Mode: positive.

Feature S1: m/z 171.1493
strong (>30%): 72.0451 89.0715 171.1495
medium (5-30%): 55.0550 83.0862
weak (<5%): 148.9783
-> Ion C9H19N2O+, likely [M+H]+ of C9H18N2O; structure open. RT = 838 s.
Chance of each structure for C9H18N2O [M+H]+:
- 0.24 3-Cyclohexyl-1,1-dimethylurea, CN(C)C(=O)NC1CCCCC1
- 0.76 not listed
Annotated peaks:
- 55.0550 C4H7+
- 72.0451 C3H6NO+ (loss of C6H13N)
- 83.0862 C6H11+ (loss of C3H8N2O)
- 89.0715 C3H9N2O+ (loss of C6H10)
- 171.1495 precursor

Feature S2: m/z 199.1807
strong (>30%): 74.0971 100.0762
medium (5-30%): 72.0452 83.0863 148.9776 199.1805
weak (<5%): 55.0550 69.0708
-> Ion C11H23N2O+, likely [M+H]+ of C11H22N2O; structure open. Class: Organic carbonic acids and derivatives. RT = 795 s.
Chance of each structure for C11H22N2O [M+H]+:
- 0.20 3-cyclohexyl-1,1-diethylurea, CCN(CC)C(=O)NC1CCCCC1
- 0.80 not listed
Annotated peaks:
- 72.0452 C3H6NO+
- 74.0971 C4H12N+
- 83.0863 C6H11+
- 100.0762 C5H10NO+ (loss of C6H13N)
- 199.1805 precursor

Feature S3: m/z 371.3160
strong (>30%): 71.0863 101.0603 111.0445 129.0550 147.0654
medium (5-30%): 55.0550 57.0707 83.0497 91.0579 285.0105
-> [M+H]+, C22H42O4, CCCCC(CC)COC(=O)CCCCC(=O)OCC(CC)CCCC, Di(2-ethylhexyl) adipate [level 2] Regioisomers cannot be ruled out by MS2. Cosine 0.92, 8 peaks. RT = 806 s.
Annotated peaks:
- 55.0550 C4H7+
- 57.0707 C4H9+ (piece *CCCC)
- 71.0863 C5H11+
- 83.0497 C5H7O+
- 101.0603 C5H9O2+
- 111.0445 C6H7O2+
- 129.0550 C6H9O3+
- 147.0654 C6H11O4+

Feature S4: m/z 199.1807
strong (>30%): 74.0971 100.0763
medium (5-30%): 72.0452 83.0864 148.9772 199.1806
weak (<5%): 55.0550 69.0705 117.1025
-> Ion C11H23N2O+, likely [M+H]+ of C11H22N2O; structure open. RT = 843 s.
Chance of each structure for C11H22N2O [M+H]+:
- 0.20 3-cyclohexyl-1,1-diethylurea, CCN(CC)C(=O)NC1CCCCC1
- 0.80 not listed
Annotated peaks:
- 72.0452 C3H6NO+
- 74.0971 C4H12N+
- 83.0864 C6H11+
- 100.0763 C5H10NO+ (loss of C6H13N)
- 117.1025 C5H13N2O+ (loss of C6H10)
- 199.1806 precursor

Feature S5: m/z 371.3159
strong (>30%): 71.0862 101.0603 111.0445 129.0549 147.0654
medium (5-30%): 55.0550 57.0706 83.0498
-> Neutral formula C22H42O4 ([M+H]+); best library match Di(2-ethylhexyl) adipate, SMILES C(=O)(CCCCC(=O)OCC(CC)CCCC)OCC(CC)CCCC. No standard was run, so an isomer is possible. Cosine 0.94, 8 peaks. RT = 834 s.
Annotated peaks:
- 55.0550 C4H7+
- 57.0706 C4H9+ (piece *CCCC)
- 71.0862 C5H11+
- 83.0498 C5H7O+
- 101.0603 C5H9O2+
- 111.0445 C6H7O2+
- 129.0549 C6H9O3+
- 147.0654 C6H11O4+

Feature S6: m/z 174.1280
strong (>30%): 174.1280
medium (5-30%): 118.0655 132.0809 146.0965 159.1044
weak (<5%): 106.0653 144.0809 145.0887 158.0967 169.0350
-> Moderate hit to 2,2,4-Trimethyl-1,2-dihydroquinoline, CC1=CC(C)(C)Nc2ccccc21; C12H15N as [M+H]+. The formula is firmer than the structure. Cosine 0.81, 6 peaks. RT = 791 s.
Annotated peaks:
- 118.0655 C8H8N+ (loss of C4H8)
- 132.0809 C9H10N+ (loss of C3H6)
- 144.0809 C10H10N+ (loss of C2H6)
- 145.0887 C10H11N+•
- 158.0967 C11H12N+ (loss of CH4)
- 159.1044 C11H13N+•
- 174.1280 precursor

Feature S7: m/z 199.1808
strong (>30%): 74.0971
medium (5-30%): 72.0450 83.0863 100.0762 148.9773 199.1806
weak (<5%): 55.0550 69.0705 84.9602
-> Ion C11H23N2O+, likely [M+H]+ of C11H22N2O; structure open. Class: Organic carbonic acids and derivatives. RT = 801 s.
Chance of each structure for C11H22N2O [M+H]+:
- 0.20 3-cyclohexyl-1,1-diethylurea, CCN(CC)C(=O)NC1CCCCC1
- 0.80 not listed
Annotated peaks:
- 55.0550 C4H7+
- 72.0450 C3H6NO+
- 74.0971 C4H12N+
- 83.0863 C6H11+
- 100.0762 C5H10NO+ (loss of C6H13N)
- 199.1806 precursor

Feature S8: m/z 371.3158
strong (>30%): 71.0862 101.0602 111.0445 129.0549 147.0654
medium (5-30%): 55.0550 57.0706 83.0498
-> C22H42O4, seen as [M+H]+. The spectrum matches Di(2-ethylhexyl) adipate, CCCCC(CC)COC(=O)CCCCC(=O)OCC(CC)CCCC (MSI level 2). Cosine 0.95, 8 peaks. RT = 828 s.
Annotated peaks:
- 55.0550 C4H7+
- 57.0706 C4H9+ (piece *CCCC)
- 71.0862 C5H11+
- 83.0498 C5H7O+
- 101.0602 C5H9O2+
- 111.0445 C6H7O2+
- 129.0549 C6H9O3+
- 147.0654 C6H11O4+

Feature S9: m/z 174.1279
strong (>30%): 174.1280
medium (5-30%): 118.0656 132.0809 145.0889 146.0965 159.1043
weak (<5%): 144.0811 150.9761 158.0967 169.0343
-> [M+H]+ of C12H15N. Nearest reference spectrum 2,2,4-Trimethyl-1,2-dihydroquinoline, CC1=CC(C)(C)Nc2ccccc21; the fit is partial, so an isomer is as likely. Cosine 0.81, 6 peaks. RT = 842 s.
Annotated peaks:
- 118.0656 C8H8N+ (loss of C4H8)
- 132.0809 C9H10N+ (loss of C3H6)
- 144.0811 C10H10N+ (loss of C2H6)
- 145.0889 C10H11N+•
- 158.0967 C11H12N+ (loss of CH4)
- 159.1043 C11H13N+•
- 174.1280 precursor

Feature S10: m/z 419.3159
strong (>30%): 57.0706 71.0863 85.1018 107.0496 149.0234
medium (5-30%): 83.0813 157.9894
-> Ion C26H43O4+, likely [M+H]+ of C26H42O4; structure open. RT = 829 s.
Annotated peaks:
- 57.0706 C4H9+
- 71.0863 C5H11+
- 85.1018 C6H13+
- 107.0496 C7H7O+
- 149.0234 C8H5O3+

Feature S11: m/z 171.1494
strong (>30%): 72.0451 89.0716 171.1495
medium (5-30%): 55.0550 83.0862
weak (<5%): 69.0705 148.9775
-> Ion C9H19N2O+, likely [M+H]+ of C9H18N2O; structure open. RT = 803 s.
Chance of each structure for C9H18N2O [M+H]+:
- 0.24 3-Cyclohexyl-1,1-dimethylurea, CN(C)C(=O)NC1CCCCC1
- 0.76 not listed
Annotated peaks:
- 55.0550 C4H7+
- 72.0451 C3H6NO+ (loss of C6H13N)
- 83.0862 C6H11+ (loss of C3H8N2O)
- 89.0716 C3H9N2O+ (loss of C6H10)
- 171.1495 precursor

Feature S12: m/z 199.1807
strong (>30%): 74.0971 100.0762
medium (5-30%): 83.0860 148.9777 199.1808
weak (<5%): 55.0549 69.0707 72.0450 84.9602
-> Ion C11H23N2O+, likely [M+H]+ of C11H22N2O; structure open. Class: Organic carbonic acids and derivatives. RT = 816 s.
Chance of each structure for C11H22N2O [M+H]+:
- 0.20 3-cyclohexyl-1,1-diethylurea, CCN(CC)C(=O)NC1CCCCC1
- 0.80 not listed
Annotated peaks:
- 74.0971 C4H12N+
- 83.0860 C6H11+
- 100.0762 C5H10NO+ (loss of C6H13N)
- 199.1808 precursor

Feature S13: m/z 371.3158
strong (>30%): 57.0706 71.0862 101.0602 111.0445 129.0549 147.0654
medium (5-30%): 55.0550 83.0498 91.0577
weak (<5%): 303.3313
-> Neutral formula C22H42O4 ([M+H]+); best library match Di(2-ethylhexyl) adipate, SMILES CCCCC(CC)COC(=O)CCCCC(=O)OCC(CC)CCCC. No standard was run, so an isomer is possible. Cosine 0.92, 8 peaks. RT = 796 s.
Annotated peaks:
- 55.0550 C4H7+
- 57.0706 C4H9+ (piece *CCCC)
- 71.0862 C5H11+
- 83.0498 C5H7O+
- 101.0602 C5H9O2+
- 111.0445 C6H7O2+
- 129.0549 C6H9O3+
- 147.0654 C6H11O4+

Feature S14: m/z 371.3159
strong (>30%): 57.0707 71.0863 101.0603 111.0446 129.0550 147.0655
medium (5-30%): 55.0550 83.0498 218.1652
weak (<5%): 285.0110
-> Level 2: Di(2-ethylhexyl) adipate | C22H42O4 | [M+H]+ | CCCCC(CC)COC(=O)CCCCC(=O)OCC(CC)CCCC Stereochemistry is not determined. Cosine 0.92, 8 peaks. RT = 818 s.
Annotated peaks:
- 55.0550 C4H7+
- 57.0707 C4H9+ (piece *CCCC)
- 71.0863 C5H11+
- 83.0498 C5H7O+
- 101.0603 C5H9O2+
- 111.0446 C6H7O2+
- 129.0550 C6H9O3+
- 147.0655 C6H11O4+

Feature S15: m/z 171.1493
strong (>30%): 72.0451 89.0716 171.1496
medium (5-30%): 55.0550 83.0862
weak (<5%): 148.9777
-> Ion C9H19N2O+, likely [M+H]+ of C9H18N2O; structure open. RT = 827 s.
Chance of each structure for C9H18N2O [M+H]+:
- 0.24 3-Cyclohexyl-1,1-dimethylurea, CN(C)C(=O)NC1CCCCC1
- 0.76 not listed
Annotated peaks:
- 55.0550 C4H7+
- 72.0451 C3H6NO+ (loss of C6H13N)
- 83.0862 C6H11+ (loss of C3H8N2O)
- 89.0716 C3H9N2O+ (loss of C6H10)
- 171.1496 precursor

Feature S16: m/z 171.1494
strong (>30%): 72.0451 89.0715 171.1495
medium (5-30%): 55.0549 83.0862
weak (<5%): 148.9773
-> Ion C9H19N2O+, likely [M+H]+ of C9H18N2O; structure open. RT = 815 s.
Chance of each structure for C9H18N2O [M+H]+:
- 0.24 3-Cyclohexyl-1,1-dimethylurea, CN(C)C(=O)NC1CCCCC1
- 0.76 not listed
Annotated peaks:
- 55.0549 C4H7+
- 72.0451 C3H6NO+ (loss of C6H13N)
- 83.0862 C6H11+ (loss of C3H8N2O)
- 89.0715 C3H9N2O+ (loss of C6H10)
- 171.1495 precursor

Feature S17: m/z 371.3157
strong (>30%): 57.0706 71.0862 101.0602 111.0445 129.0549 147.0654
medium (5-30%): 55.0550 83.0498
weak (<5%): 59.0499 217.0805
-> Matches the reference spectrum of Di(2-ethylhexyl) adipate. Formula C22H42O4, ion [M+H]+, structure CCCCC(CC)COC(=O)CCCCC(=O)OCC(CC)CCCC. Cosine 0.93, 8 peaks. RT = 839 s.
Annotated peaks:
- 55.0550 C4H7+
- 57.0706 C4H9+ (piece *CCCC)
- 71.0862 C5H11+
- 83.0498 C5H7O+
- 101.0602 C5H9O2+
- 111.0445 C6H7O2+
- 129.0549 C6H9O3+
- 147.0654 C6H11O4+

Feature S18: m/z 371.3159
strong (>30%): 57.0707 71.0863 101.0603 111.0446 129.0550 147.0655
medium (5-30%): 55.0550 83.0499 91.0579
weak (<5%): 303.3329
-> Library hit: Di(2-ethylhexyl) adipate; C22H42O4; [M+H]+; CCCCC(CC)COC(=O)CCCCC(=O)OCC(CC)CCCC. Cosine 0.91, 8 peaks. RT = 812 s.
Annotated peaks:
- 55.0550 C4H7+
- 57.0707 C4H9+ (piece *CCCC)
- 71.0863 C5H11+
- 83.0499 C5H7O+
- 101.0603 C5H9O2+
- 111.0446 C6H7O2+
- 129.0550 C6H9O3+
- 147.0655 C6H11O4+

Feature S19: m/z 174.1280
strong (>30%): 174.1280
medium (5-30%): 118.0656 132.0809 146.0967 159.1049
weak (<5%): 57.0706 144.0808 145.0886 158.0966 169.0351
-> Ion C12H16N+, likely [M+H]+ of C12H15N; structure open. RT = 822 s.
Chance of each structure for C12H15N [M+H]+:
- 0.20 2,2,4-Trimethyl-1,2-dihydroquinoline, CC1=CC(C)(C)Nc2ccccc21
- 0.80 not listed
Annotated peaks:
- 57.0706 C4H9+
- 118.0656 C8H8N+ (loss of C4H8)
- 132.0809 C9H10N+ (loss of C3H6)
- 144.0808 C10H10N+ (loss of C2H6)
- 145.0886 C10H11N+•
- 146.0967 C10H12N+ (loss of C2H4)
- 158.0966 C11H12N+ (loss of CH4)
- 159.1049 C11H13N+•
- 174.1280 precursor

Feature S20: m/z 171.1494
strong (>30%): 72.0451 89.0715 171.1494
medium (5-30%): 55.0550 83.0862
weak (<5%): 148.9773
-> Ion C9H19N2O+, likely [M+H]+ of C9H18N2O; structure open. RT = 798 s.
Chance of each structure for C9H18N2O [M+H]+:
- 0.24 3-Cyclohexyl-1,1-dimethylurea, CN(C)C(=O)NC1CCCCC1
- 0.76 not listed
Annotated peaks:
- 55.0550 C4H7+
- 72.0451 C3H6NO+ (loss of C6H13N)
- 83.0862 C6H11+ (loss of C3H8N2O)
- 89.0715 C3H9N2O+ (loss of C6H10)
- 171.1494 precursor

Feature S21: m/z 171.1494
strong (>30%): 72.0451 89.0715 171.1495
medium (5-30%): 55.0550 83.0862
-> Ion C9H19N2O+, likely [M+H]+ of C9H18N2O; structure open. RT = 792 s.
Chance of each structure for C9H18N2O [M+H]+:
- 0.24 3-Cyclohexyl-1,1-dimethylurea, CN(C)C(=O)NC1CCCCC1
- 0.76 not listed
Annotated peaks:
- 55.0550 C4H7+
- 72.0451 C3H6NO+ (loss of C6H13N)
- 83.0862 C6H11+ (loss of C3H8N2O)
- 89.0715 C3H9N2O+ (loss of C6H10)
- 171.1495 precursor

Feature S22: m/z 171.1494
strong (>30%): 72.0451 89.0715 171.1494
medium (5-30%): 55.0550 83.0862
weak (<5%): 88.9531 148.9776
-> Ion C9H19N2O+, likely [M+H]+ of C9H18N2O; structure open. RT = 844 s.
Chance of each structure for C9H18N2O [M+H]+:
- 0.24 3-Cyclohexyl-1,1-dimethylurea, CN(C)C(=O)NC1CCCCC1
- 0.76 not listed
Annotated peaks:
- 55.0550 C4H7+
- 72.0451 C3H6NO+ (loss of C6H13N)
- 83.0862 C6H11+ (loss of C3H8N2O)
- 89.0715 C3H9N2O+ (loss of C6H10)
- 171.1494 precursor

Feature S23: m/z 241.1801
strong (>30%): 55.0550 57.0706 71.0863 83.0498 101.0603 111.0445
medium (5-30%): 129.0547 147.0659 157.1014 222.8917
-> Ion formula C14H25O3+; adduct and structure open. RT = 829 s.
Annotated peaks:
- 55.0550 C4H7+
- 57.0706 C4H9+
- 71.0863 C5H11+
- 83.0498 C5H7O+
- 101.0603 C5H9O2+
- 111.0445 C6H7O2+
- 129.0547 C6H9O3+
- 157.1014 C12H13+ (loss of C2H12O3)

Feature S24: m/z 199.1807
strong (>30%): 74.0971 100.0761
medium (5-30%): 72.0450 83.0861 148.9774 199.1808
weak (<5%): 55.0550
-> Ion C11H23N2O+, likely [M+H]+ of C11H22N2O; structure open. RT = 837 s.
Chance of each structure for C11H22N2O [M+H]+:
- 0.20 3-cyclohexyl-1,1-diethylurea, CCN(CC)C(=O)NC1CCCCC1
- 0.80 not listed
Annotated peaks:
- 72.0450 C3H6NO+
- 74.0971 C4H12N+
- 83.0861 C6H11+
- 100.0761 C5H10NO+ (loss of C6H13N)
- 199.1808 precursor

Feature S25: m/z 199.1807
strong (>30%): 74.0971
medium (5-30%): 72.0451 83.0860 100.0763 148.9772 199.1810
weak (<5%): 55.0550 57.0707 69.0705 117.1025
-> Ion C11H23N2O+, likely [M+H]+ of C11H22N2O; structure open. RT = 825 s.
Chance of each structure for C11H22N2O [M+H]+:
- 0.20 3-cyclohexyl-1,1-diethylurea, CCN(CC)C(=O)NC1CCCCC1
- 0.80 not listed
Annotated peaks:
- 55.0550 C4H7+
- 72.0451 C3H6NO+
- 74.0971 C4H12N+
- 83.0860 C6H11+
- 100.0763 C5H10NO+ (loss of C6H13N)
- 199.1810 precursor

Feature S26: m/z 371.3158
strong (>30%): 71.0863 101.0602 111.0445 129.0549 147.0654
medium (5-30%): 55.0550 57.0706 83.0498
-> Neutral formula C22H42O4 ([M+H]+); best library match Di(2-ethylhexyl) adipate, SMILES C(CC)(CCCC)COC(=O)CCCCC(=O)OCC(CC)CCCC. A positional isomer or stereoisomer could give the same spectrum. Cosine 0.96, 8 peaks. RT = 823 s.
Annotated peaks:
- 55.0550 C4H7+
- 57.0706 C4H9+ (piece *CCCC)
- 71.0863 C5H11+
- 83.0498 C5H7O+
- 101.0602 C5H9O2+
- 111.0445 C6H7O2+
- 129.0549 C6H9O3+
- 147.0654 C6H11O4+

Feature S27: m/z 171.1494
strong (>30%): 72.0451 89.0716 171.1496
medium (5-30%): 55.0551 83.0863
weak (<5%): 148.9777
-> Ion C9H19N2O+, likely [M+H]+ of C9H18N2O; structure open. RT = 821 s.
Chance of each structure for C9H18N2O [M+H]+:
- 0.24 3-Cyclohexyl-1,1-dimethylurea, CN(C)C(=O)NC1CCCCC1
- 0.76 not listed
Annotated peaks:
- 55.0551 C4H7+
- 72.0451 C3H6NO+ (loss of C6H13N)
- 83.0863 C6H11+ (loss of C3H8N2O)
- 89.0716 C3H9N2O+ (loss of C6H10)
- 171.1496 precursor

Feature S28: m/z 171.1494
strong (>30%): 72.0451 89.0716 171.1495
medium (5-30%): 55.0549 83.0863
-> Ion C9H19N2O+, likely [M+H]+ of C9H18N2O; structure open. RT = 833 s.
Chance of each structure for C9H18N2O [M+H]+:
- 0.24 3-Cyclohexyl-1,1-dimethylurea, CN(C)C(=O)NC1CCCCC1
- 0.76 not listed
Annotated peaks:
- 55.0549 C4H7+
- 72.0451 C3H6NO+ (loss of C6H13N)
- 83.0863 C6H11+ (loss of C3H8N2O)
- 89.0716 C3H9N2O+ (loss of C6H10)
- 171.1495 precursor

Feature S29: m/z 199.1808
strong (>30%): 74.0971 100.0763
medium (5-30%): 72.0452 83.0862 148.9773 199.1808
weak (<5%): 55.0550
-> Ion C11H23N2O+, likely [M+H]+ of C11H22N2O; structure open. RT = 808 s.
Chance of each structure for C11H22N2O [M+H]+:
- 0.20 3-cyclohexyl-1,1-diethylurea, CCN(CC)C(=O)NC1CCCCC1
- 0.80 not listed
Annotated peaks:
- 72.0452 C3H6NO+
- 74.0971 C4H12N+
- 83.0862 C6H11+
- 100.0763 C5H10NO+ (loss of C6H13N)
- 199.1808 precursor

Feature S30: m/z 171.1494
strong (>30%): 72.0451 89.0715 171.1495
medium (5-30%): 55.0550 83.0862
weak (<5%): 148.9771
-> Ion C9H19N2O+, likely [M+H]+ of C9H18N2O; structure open. RT = 809 s.
Chance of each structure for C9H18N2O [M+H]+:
- 0.24 3-Cyclohexyl-1,1-dimethylurea, CN(C)C(=O)NC1CCCCC1
- 0.76 not listed
Annotated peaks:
- 55.0550 C4H7+
- 72.0451 C3H6NO+ (loss of C6H13N)
- 83.0862 C6H11+ (loss of C3H8N2O)
- 89.0715 C3H9N2O+ (loss of C6H10)
- 171.1495 precursor

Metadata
Acquired on: Q Exactive HF
Run type: pooled QC
Project: Native Metabolomics - Chymotrypsin Binding Validation Experiments
MassIVE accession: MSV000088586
